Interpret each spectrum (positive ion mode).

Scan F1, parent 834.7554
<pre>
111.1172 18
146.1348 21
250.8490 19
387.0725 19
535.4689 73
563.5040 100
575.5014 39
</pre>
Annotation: Fragment formulas: 563.5040 C36H67O4+, 111.1172 C8H15+. [M+NH4]+ of TG 49:2, C52H96O6 (rule-based lipid annotation).

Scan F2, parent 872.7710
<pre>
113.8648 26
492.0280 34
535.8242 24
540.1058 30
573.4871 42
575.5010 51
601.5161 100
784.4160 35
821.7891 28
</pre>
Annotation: Level 3: TG 52:4 | C55H98O6 | [M+NH4]+. Only the total of carbons and double bonds is known.

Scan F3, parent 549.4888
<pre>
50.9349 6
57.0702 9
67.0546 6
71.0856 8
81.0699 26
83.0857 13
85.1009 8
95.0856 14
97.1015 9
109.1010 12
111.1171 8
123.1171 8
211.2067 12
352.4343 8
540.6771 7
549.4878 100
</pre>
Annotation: Main product ions: 211.2067 C14H27O+, 109.1010 C8H13+, 95.0856 C7H11+, 83.0857 C6H11+, 81.0699 C6H9+, 57.0702 C4H9+. Ion formula C35H65O4+; adduct and structure open. Likely class: Glycerolipids.

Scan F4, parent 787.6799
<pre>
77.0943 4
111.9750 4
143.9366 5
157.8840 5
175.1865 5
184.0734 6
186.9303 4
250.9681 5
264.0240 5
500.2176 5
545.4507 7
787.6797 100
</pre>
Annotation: No annotation.

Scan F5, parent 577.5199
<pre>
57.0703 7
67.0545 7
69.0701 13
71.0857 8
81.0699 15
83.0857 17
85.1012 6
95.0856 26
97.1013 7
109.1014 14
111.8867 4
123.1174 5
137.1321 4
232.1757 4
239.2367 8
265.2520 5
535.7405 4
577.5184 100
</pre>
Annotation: Assigned ions: 95.0856 C7H11+, 83.0857 C6H11+. Ion formula C37H69O4+; adduct and structure open. Likely class: Glycerolipids.

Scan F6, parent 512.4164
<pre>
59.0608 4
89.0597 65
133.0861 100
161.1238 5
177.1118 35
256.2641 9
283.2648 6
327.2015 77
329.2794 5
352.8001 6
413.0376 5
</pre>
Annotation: Main product ions: 327.2015 C14H31O8+, 133.0861 C6H13O3+. Ion C26H58NO8+, likely [M+NH4]+ of C26H54O8; structure open. Likely class: Organooxygen compounds.
Structure candidates for C26H54O8 [M+NH4]+, most likely first: Dodecylheptaglycol, CCCCCCCCCCCCOCCOCCOCCOCCOCCOCCOCCO (0.30); CCCCCCCCCCC(C)OCCOCCOCCOCCOCCOCCOCCO (in silico) (0.05); other (0.65)

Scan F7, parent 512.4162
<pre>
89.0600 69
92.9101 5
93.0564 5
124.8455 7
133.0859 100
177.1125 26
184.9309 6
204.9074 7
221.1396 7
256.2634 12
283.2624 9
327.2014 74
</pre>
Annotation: Peaks explained: 327.2014 C14H31O8+, 256.2634 C16H34NO+, 221.1396 C10H21O5+, 177.1125 C8H17O4+, 133.0859 C6H13O3+, 89.0600 C4H9O2+. Ion C26H58NO8+, likely [M+NH4]+ of C26H54O8; structure open. Likely class: Organooxygen compounds.
Structure candidates for C26H54O8 [M+NH4]+, most likely first: Dodecylheptaglycol, CCCCCCCCCCCCOCCOCCOCCOCCOCCOCCOCCO (0.30); CCCCCCCCCCC(C)OCCOCCOCCOCCOCCOCCOCCO (in silico) (0.05); other (0.65)

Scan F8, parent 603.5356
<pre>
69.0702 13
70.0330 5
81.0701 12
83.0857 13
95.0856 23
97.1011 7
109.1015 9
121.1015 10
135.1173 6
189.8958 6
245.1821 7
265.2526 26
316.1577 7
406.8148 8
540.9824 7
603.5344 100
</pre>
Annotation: Assigned ions: 265.2526 C18H33O+, 121.1015 C9H13+, 95.0856 C7H11+, 83.0857 C6H11+, 81.0701 C6H9+, 69.0702 C5H9+. Ion C39H71O4+, likely [M+H-H2O]+ of C39H72O5; structure open. Likely class: Glycerolipids.

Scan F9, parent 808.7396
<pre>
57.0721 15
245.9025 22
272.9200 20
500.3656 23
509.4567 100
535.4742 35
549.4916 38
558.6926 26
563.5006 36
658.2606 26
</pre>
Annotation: Fragments: 535.4742 C34H63O4+, 509.4567 C32H61O4+. Lipid: TG 47:1 (C50H94O6, [M+NH4]+).

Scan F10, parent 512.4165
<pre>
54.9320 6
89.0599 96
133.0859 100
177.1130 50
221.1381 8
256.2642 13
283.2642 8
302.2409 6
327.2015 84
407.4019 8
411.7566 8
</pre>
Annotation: Fragment formulas: 327.2015 C14H31O8+, 177.1130 C8H17O4+, 133.0859 C6H13O3+, 89.0599 C4H9O2+. Ion C26H58NO8+, likely [M+NH4]+ of C26H54O8; structure open. Likely class: Organooxygen compounds.
Structure candidates for C26H54O8 [M+NH4]+, most likely first: Dodecylheptaglycol, CCCCCCCCCCCCOCCOCCOCCOCCOCCOCCOCCO (0.30); CCCCCCCCCCC(C)OCCOCCOCCOCCOCCOCCOCCO (in silico) (0.05); other (0.65)

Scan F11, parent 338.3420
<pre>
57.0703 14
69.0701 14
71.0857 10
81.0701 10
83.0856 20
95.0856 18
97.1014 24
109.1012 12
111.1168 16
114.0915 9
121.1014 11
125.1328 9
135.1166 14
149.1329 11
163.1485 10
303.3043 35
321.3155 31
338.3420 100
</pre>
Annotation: Peaks explained: 321.3155 C22H41O+, 303.3043 C22H39+. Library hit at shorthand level: FA 22:1 amide | C22H43NO | [M+H]+. Compound class: fatty acid amide.

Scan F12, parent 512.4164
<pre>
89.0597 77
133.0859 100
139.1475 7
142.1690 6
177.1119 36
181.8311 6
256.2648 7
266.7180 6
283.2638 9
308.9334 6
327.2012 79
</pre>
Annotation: Main product ions: 327.2012 C14H31O8+, 133.0859 C6H13O3+. Ion C26H58NO8+, likely [M+NH4]+ of C26H54O8; structure open. Likely class: Organooxygen compounds.
Structure candidates for C26H54O8 [M+NH4]+, most likely first: Dodecylheptaglycol, CCCCCCCCCCCCOCCOCCOCCOCCOCCOCCOCCO (0.30); CCCCCCCCCCC(C)OCCOCCOCCOCCOCCOCCOCCO (in silico) (0.05); other (0.65)

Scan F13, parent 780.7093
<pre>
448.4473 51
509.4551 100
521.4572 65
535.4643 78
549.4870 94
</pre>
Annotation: Peaks explained: 549.4870 C35H65O4+, 521.4572 C33H61O4+, 509.4551 C32H61O4+. Ion C48H94NO6+, likely [M+NH4]+ of C48H90O6; structure open. Likely class: Glycerolipids.

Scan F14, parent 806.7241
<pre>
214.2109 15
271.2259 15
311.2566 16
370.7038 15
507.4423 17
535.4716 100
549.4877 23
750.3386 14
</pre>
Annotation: Ion C50H96NO6+, likely [M+NH4]+ of C50H92O6; structure open. Likely class: Glycerolipids.

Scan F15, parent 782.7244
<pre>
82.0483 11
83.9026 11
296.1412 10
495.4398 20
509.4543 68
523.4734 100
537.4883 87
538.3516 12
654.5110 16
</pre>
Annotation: Fragments: 537.4883 C34H65O4+, 523.4734 C33H63O4+, 495.4398 C31H59O4+. Lipid: TG 45:0 (C48H92O6, [M+NH4]+).

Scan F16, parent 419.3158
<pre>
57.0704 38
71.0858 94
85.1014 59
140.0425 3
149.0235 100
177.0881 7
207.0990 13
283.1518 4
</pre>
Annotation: Fragments: 149.0235 C8H5O3+, 71.0858 C5H11+. Level 4: C26H42O4 | [M+H]+.

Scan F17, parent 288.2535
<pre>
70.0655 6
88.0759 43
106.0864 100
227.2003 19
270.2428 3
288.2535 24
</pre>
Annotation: Peaks explained: 270.2428 C16H32NO2+, 227.2003 C14H27O2+, 106.0864 C4H12NO2+, 88.0759 C4H10NO+, 70.0655 C4H8N+. Lauryl diethanolamide, C16H33NO3, [M+H]+, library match (level 2). SMILES CCCCCCCCCCCC(=O)N(CCO)CCO The spectrum does not place double bonds or branches. Belongs to Lipids and lipid-like molecules / Fatty Acyls. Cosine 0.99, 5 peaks.

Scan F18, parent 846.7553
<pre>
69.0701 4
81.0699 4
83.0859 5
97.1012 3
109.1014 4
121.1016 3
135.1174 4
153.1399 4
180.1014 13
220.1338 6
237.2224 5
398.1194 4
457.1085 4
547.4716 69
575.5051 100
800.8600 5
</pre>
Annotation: Main product ions: 575.5051 C37H67O4+, 547.4716 C35H63O4+, 220.1338 C13H18NO2+, 180.1014 C10H14NO2+. Level 3: TG 50:3 | C53H96O6 | [M+NH4]+. Sum composition; the individual chains are not resolved.

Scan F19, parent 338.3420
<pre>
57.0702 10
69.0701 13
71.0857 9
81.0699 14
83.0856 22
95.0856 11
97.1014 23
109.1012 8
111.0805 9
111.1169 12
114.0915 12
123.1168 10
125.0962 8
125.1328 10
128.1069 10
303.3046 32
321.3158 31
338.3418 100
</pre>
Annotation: Losses: H3N (ammonia) to 321.3158. C22H43NO, seen as [M+H]+: FA 22:1 amide. The chain is known only by its carbons and double bonds.

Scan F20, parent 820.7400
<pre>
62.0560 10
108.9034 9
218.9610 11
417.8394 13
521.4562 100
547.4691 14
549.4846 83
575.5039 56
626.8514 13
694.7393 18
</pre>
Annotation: Assigned ions: 575.5039 C37H67O4+, 521.4562 C33H61O4+. triacylglycerol; TG 48:2; C51H94O6; [M+NH4]+.

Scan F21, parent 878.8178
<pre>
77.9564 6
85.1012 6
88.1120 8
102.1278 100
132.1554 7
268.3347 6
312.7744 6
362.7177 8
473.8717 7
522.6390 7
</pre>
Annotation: Ion formula C55H108NO6+; adduct and structure open.

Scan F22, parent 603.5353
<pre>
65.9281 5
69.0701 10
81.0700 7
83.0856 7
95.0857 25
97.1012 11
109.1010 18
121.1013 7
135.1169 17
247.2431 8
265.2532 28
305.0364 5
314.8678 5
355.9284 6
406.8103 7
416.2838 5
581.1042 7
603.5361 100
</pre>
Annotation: Fragments: 265.2532 C18H33O+, 109.1010 C8H13+, 95.0857 C7H11+. Ion C39H71O4+, likely [M+H-H2O]+ of C39H72O5; structure open.

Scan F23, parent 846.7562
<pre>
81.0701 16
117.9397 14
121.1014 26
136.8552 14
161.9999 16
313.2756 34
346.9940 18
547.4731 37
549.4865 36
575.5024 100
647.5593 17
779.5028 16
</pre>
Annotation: Fragments: 575.5024 C37H67O4+, 547.4731 C35H63O4+. Ion formula C53H100NO6+; adduct and structure open. Likely class: Glycerolipids.

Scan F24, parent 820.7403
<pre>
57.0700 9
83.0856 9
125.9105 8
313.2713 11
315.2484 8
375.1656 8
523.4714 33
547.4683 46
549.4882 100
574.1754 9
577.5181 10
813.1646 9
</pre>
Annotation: Main product ions: 577.5181 C37H69O4+, 549.4882 C35H65O4+, 523.4714 C33H63O4+, 83.0856 C6H11+, 57.0700 C4H9+. Ion C51H98NO6+, likely [M+NH4]+ of C51H94O6; structure open. Likely class: Glycerolipids.

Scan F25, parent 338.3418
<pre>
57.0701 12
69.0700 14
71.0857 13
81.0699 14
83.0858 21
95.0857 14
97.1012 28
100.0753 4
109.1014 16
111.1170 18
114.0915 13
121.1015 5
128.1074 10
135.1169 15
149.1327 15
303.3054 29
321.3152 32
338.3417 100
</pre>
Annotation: Assigned ions: 321.3152 C22H41O+, 303.3054 C22H39+, 97.1012 C7H13+. FA 22:1 amide, C22H43NO, [M+H]+ (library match).

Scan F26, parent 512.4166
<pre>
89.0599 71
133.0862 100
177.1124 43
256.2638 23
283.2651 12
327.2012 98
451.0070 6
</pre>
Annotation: Assigned ions: 327.2012 C14H31O8+, 133.0862 C6H13O3+. Ion formula C26H58NO8+; adduct and structure open. Likely class: Organooxygen compounds.

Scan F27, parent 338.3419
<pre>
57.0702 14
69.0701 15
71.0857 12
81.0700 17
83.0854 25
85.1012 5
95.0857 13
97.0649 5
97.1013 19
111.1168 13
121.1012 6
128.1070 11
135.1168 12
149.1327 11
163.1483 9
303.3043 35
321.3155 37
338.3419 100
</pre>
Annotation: The precursor loses H3N (ammonia) to 321.3155. Lipid FA 22:1 amide (C22H43NO, [M+H]+), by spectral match. Double-bond position and branching are not determined. Belongs to fatty acid amide.

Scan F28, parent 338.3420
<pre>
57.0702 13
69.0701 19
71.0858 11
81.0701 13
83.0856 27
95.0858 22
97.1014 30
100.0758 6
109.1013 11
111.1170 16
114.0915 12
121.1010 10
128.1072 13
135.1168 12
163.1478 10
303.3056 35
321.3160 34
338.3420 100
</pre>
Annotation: Fragment formulas: 321.3160 C22H41O+, 303.3056 C22H39+. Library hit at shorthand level: FA 22:1 amide | C22H43NO | [M+H]+.

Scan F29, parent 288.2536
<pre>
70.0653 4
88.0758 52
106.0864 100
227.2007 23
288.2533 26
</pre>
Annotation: Peaks explained: 106.0864 C4H12NO2+, 88.0758 C4H10NO+. Lauryl diethanolamide, CCCCCCCCCCCC(=O)N(CCO)CCO or a close isomer (C16H33NO3, [M+H]+). Likely class: Fatty Acyls.
Structure candidates for C16H33NO3 [M+H]+, most likely first: Lauryl diethanolamide, CCCCCCCCCCCC(=O)N(CCO)CCO (0.16); other (0.84)

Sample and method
Species: Homo sapiens
Instrument: Thermo Q Exactive Orbitrap
Extract: butanol-methanol 1:1
Genotype: THEM6 knockout 1 (CRISPR)
Strain: 22Rv1
Material: prostate cancer cells
Sample: chromatography: Reversed phase; Acquity CSH C18 (100 x 2.1mm, 1.7um); condition: 22rv1_T6_KO1
Study: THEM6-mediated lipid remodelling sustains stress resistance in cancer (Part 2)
